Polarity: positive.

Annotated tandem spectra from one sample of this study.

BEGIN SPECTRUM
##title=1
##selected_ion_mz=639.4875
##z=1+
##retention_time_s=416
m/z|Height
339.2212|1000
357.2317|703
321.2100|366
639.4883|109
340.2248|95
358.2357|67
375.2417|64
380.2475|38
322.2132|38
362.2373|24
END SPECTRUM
Unassigned.

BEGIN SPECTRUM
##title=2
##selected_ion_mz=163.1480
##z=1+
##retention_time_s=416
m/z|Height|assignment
163.1482|1000|C12H19+ (precursor)
107.0855|674|C8H11+ (C4H8 lost)
121.1013|525|C9H13+ (C3H6 lost)
93.0701|365|C7H9+ (C5H10 lost)
95.0855|296|C7H11+ (C5H8 lost)
81.0702|288|C6H9+ (C6H10 lost)
105.0337|203|
79.0545|191|C6H7+ (C6H12 lost)
113.9637|68|
69.0702|64|C5H9+ (C7H10 lost)
135.1167|62|C10H15+ (C2H4 lost)
100.0244|59|
67.0545|57|C5H7+ (C7H12 lost)
83.0856|45|C6H11+ (C6H8 lost)
131.9745|39|
118.0346|34|
91.0541|31|C7H7+ (C5H12 lost)
139.9826|31|
72.9531|25|
END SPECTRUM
Composition C12H19+; not identified further. (p = 0.99)

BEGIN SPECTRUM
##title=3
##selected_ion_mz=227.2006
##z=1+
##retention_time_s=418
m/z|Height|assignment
69.0703|1000|C5H9+
90.9766|771|
95.0854|693|C7H11+
191.1790|637|C14H23+ (2 H2O lost)
83.0858|602|C6H11+
57.0704|600|C4H9+
163.9650|593|
135.1169|562|
121.1013|487|C9H13+
97.1013|449|C7H13+
81.0701|415|C6H9+
107.0856|412|C8H11+
55.0548|385|C4H7+
71.0859|375|C5H11+
109.1013|369|C8H13+
139.1119|336|C9H15O+ (C5H12O lost)
149.1327|335|C11H17+ (C3H10O2 lost)
163.9405|318|
111.0806|310|C7H11O+
119.9753|296|
93.0699|289|C7H9+
85.1013|278|C6H13+
END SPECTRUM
C14H27O2+; most likely C14H26O2 as [M+H]+. No structure assigned. (p = 0.94)

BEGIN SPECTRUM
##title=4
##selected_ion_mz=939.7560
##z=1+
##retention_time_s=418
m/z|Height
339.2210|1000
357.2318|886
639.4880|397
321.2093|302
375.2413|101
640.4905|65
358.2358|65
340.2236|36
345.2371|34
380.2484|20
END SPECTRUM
No annotation.

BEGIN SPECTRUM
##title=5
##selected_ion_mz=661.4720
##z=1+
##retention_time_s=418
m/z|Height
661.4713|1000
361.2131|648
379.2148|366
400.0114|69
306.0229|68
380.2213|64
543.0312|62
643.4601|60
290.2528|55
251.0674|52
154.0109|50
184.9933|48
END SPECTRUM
No annotation.

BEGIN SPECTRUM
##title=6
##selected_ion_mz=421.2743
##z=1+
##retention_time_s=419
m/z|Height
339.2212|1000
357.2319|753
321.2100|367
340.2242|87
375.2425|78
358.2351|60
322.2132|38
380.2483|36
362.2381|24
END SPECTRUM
Unassigned.

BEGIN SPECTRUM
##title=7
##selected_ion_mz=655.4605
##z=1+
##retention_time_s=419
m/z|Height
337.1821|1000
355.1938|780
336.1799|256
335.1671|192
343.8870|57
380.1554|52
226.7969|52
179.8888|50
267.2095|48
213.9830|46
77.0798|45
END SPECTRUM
Not annotated.

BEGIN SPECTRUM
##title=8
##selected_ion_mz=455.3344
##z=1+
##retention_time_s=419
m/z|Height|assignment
455.3347|1000|C24H48NaO6+ (precursor)
115.0367|321|C3H8NaO3+
363.2867|26|C21H40NaO3+ (C3H8O3 lost)
END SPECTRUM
Composition C24H48NaO6+; not identified further. Class: Fatty Acyls. (p = 0.96)
